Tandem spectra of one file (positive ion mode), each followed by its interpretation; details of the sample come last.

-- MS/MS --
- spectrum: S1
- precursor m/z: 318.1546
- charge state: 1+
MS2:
[85.0285 100] (C4H5O2+)
[121.0648 86] (C8H9O+ (loss of C6H15NO6))
[145.0494 49] (C6H9O4+ (loss of C8H15NO3))
[127.0389 31] (C6H7O3+ (loss of C8H17NO4))
[97.0284 24] (C5H5O2+)
[180.0877 19]
[187.0757 15] (C12H11O2+ (loss of C2H13NO5))
[205.0859 12] (C12H13O3+ (loss of C2H11NO4))
[318.1560 11] (C14H24NO7+ precursor)
[149.0593 10]
[69.0338 10] (C4H5O+)
[150.0633 6]
[99.0441 6] (C5H7O2+)
[159.0802 5] (C11H11O+ (loss of C3H13NO6))
[61.0287 4] (C2H5O2+)
[265.1070 4]
[238.2665 3]
[109.0285 3] (C6H5O2+)
[267.8333 3]
[163.0603 3]
Interpretation: [M+NH4]+, C14H20O7, OCC1OC(OCCc2ccc(O)cc2)C(O)C(O)C1O, Salidroside [level 2] Alternative with the same formula: 2-[4-(2-hydroxyethyl)phenoxy]-6-(hydroxymethyl)oxane-3,4,5-triol (OCCc1ccc(OC2OC(CO)C(O)C(O)C2O)cc1). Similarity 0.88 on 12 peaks. Eluted at 0.7 min.

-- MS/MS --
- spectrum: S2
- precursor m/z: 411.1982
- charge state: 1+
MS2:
[225.1095 100] (C10H18NaO4+ (loss of C9H14O4))
[181.0837 29] (C8H14NaO3+)
[140.0685 24]
[209.0783 22] (C9H14NaO4+)
[253.1044 13] (C11H18NaO5+ (loss of C8H14O3))
[400.8550 7]
[151.0386 6] (C8H7O3+)
[97.9958 6]
Interpretation: Ion C19H32NaO8+, likely [M+Na]+ of C19H32O8; structure open. Confidence 0.93. Eluted at 1.3 min.

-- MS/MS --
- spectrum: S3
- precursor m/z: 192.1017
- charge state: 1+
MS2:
[192.1019 100] (C11H14NO2+ precursor)
[133.1012 11] (C10H13+ (loss of CHNO2))
[135.0804 10] (C9H11O+ (loss of C2H3NO))
[133.0648 5] (C9H9O+ (loss of C2H5NO))
[105.0699 5] (C8H9+ (loss of C3H5NO2))
[161.0598 5] (C10H9O2+ (loss of CH5N))
[159.0673 4] (C10H9NO+•)
[93.0699 4] (C7H9+ (loss of C4H5NO2))
[165.1274 4]
[175.1118 4]
[147.0806 4] (C10H11O+ (loss of CH3NO))
[150.0619 4]
[107.0855 4] (C8H11+ (loss of C3H3NO2))
[147.1168 3]
[119.0856 3] (C9H11+ (loss of C2H3NO2))
[59.0496 3] (C3H7O+ (loss of C8H7NO))
[95.0491 3] (C6H7O+ (loss of C5H7NO))
[123.0804 3]
[149.0961 2] (C10H13O+ (loss of HNCO))
[131.0856 2] (C10H11+ (loss of CH3NO2))
[175.0755 2] (C11H11O2+ (loss of NH3))
[109.0648 2] (C7H9O+ (loss of C4H5NO))
[151.1116 2]
[81.0701 2] (C6H9+ (loss of C5H5NO2))
[91.0542 2] (C7H7+ (loss of C4H7NO2))
[145.1011 2]
[56.9653 2]
[147.0439 2] (C9H7O2+ (loss of C2H7N))
Interpretation: Composition C11H14NO2+; not identified further. Confidence 1.00. Eluted at 1.8 min.

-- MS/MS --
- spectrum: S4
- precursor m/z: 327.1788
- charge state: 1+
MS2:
[99.0441 100] (C5H7O2+)
[327.1766 99] (C15H28NaO6+ precursor)
[109.0648 94] (C7H9O+)
[125.0961 79]
[123.0803 66]
[95.0491 56] (C6H7O+)
[163.1119 55] (C11H15O+ (loss of C4H13NaO5))
[125.0591 48] (C7H9O2+)
[81.0700 47] (C6H9+)
[97.0648 47] (C6H9O+)
[181.1222 46] (C11H17O2+ (loss of C4H11NaO4))
[107.0855 44] (C8H11+)
[202.1071 43]
[71.0495 42] (C4H7O+)
[85.0649 41] (C5H9O+)
[123.1167 40] (C9H15+)
[127.0754 40] (C7H11O2+)
[93.0699 39] (C7H9+)
[143.0942 39]
[153.0910 38] (C9H13O2+ (loss of C6H15NaO4))
[291.1582 38]
[59.0496 37] (C3H7O+)
[121.1011 37]
[149.0962 37] (C10H13O+ (loss of C5H15NaO5))
[95.0855 36] (C7H11+)
[137.0960 36] (C9H13O+ (loss of C6H15NaO5))
[135.0805 36] (C9H11O+ (loss of C6H17NaO5))
[119.0855 33] (C9H11+)
Interpretation: Composition C15H28NaO6+; not identified further. Another ion of the same compound would help confirm this. Confidence 0.91. Eluted at 2.1 min.

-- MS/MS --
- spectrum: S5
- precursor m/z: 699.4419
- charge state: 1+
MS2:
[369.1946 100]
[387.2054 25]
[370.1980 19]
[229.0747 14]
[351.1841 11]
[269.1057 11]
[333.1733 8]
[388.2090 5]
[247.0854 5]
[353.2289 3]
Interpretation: Unknown. Eluted at 3.0 min.

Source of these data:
Organism: Homo sapiens
MS platform: Q Exactive
This injection: method: C18 reverse phase, positive ESI, Q Exactive; material: arm skin swab; time: day 1; extract: ethanol-water (9:1)
Accession: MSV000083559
